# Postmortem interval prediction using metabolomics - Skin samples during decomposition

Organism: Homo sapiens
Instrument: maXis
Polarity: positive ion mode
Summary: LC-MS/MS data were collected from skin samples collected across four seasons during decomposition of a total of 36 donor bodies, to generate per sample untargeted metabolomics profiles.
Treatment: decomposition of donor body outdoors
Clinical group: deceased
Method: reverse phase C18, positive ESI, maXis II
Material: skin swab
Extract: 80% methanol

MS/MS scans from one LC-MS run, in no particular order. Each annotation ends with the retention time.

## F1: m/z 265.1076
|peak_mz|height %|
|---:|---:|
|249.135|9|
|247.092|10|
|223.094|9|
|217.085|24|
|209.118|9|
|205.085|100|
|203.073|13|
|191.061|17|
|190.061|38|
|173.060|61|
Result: Composition C14H17O5+; not identified further. RT 3.1 min.
Fragment ions: 217.085 C13H13O3+ loss of CH4O2; 209.118 C12H17O3+ loss of C2O2; 205.085 C12H13O3+ loss of C2H4O2; 203.073 C12H11O3+ loss of C2H6O2; 173.060 C11H9O2+ loss of C3H8O3
Structure candidates for C14H16O5 [M+H]+, most likely first: COC(=O)C=CC=Cc1cc(OC)c(O)c(OC)c1: 0.13; not listed: 0.87

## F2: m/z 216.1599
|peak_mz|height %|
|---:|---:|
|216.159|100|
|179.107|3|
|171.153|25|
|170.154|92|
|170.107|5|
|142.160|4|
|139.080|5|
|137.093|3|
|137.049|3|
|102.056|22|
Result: Ion C11H22NO3+, likely [M+H]+ of C11H21NO3; structure open. Class: Carboxylic acids and derivatives. RT 2.3 min.
Fragment ions: 216.159 C11H22NO3+ precursor; 170.154 C10H20NO+ loss of CH2O2; 142.160 C9H20N+ loss of C2H2O3; 102.056 C4H8NO2+

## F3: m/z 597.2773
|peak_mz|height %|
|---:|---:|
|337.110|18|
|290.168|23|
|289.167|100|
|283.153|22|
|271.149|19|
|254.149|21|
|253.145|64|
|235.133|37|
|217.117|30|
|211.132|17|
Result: Ion C26H45O15+, likely [M+H]+ of C26H44O15; structure open. RT 2.8 min.
Fragment ions: 337.110 C13H21O10+; 289.167 C14H25O6+; 283.153 C15H23O5+; 271.149 C21H19+; 253.145 C14H21O4+; 235.133 C14H19O3+; 211.132 C12H19O3+

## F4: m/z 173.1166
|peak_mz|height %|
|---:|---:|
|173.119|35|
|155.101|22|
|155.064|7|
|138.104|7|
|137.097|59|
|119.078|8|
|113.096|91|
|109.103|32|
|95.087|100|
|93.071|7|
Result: Composition C9H17O3+; not identified further. RT 3.6 min.
Fragment ions: 173.119 C9H17O3+ precursor; 137.097 C9H13O+ loss of 2 H2O; 113.096 C7H13O+ loss of C2H4O2; 109.103 C8H13+ loss of CH2O2 + H2O; 95.087 C7H11+ loss of C2H6O3; 93.071 C7H9+ loss of C2H8O3

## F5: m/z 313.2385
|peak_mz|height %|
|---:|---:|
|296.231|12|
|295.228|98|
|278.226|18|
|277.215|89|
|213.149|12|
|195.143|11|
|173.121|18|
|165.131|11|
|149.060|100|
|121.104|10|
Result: Composition C18H33O4+; not identified further. RT 4.2 min.
Fragment ions: 295.228 C18H31O3+ loss of H2O; 277.215 C18H29O2+ loss of 2 H2O; 213.149 C12H21O3+; 149.060 C9H9O2+

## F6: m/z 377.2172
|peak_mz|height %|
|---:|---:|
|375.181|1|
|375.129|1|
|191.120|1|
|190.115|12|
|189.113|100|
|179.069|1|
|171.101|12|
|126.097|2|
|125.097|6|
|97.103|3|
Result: Composition C18H33O8+; not identified further. Class: Fatty Acyls. RT 3.1 min.
Fragment ions: 189.113 C9H17O4+; 171.101 C9H15O3+; 125.097 C8H13O+

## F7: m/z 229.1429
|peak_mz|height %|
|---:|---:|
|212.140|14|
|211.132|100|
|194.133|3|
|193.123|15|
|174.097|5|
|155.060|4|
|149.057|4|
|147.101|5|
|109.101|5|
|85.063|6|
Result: Ion formula probably C12H21O4+. RT 4.4 min.
Fragment ions: 211.132 C12H19O3+ loss of H2O; 193.123 C12H17O2+ loss of 2 H2O; 147.101 C7H15O3+ loss of C5H6O; 109.101 C8H13+; 85.063 C5H9O+

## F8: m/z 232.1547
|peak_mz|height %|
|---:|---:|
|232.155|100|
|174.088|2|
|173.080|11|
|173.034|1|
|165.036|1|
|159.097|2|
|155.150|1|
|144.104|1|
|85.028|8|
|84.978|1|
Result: Level 3: CAR 4:0 | C11H21NO4 | [M+H]+. RT 0.8 min.
Fragment ions: 232.155 C11H22NO4+ precursor; 173.080 C8H13O4+ loss of C3H9N; 144.104 C7H14NO2+ loss of C4H8O2; 85.028 C4H5O2+
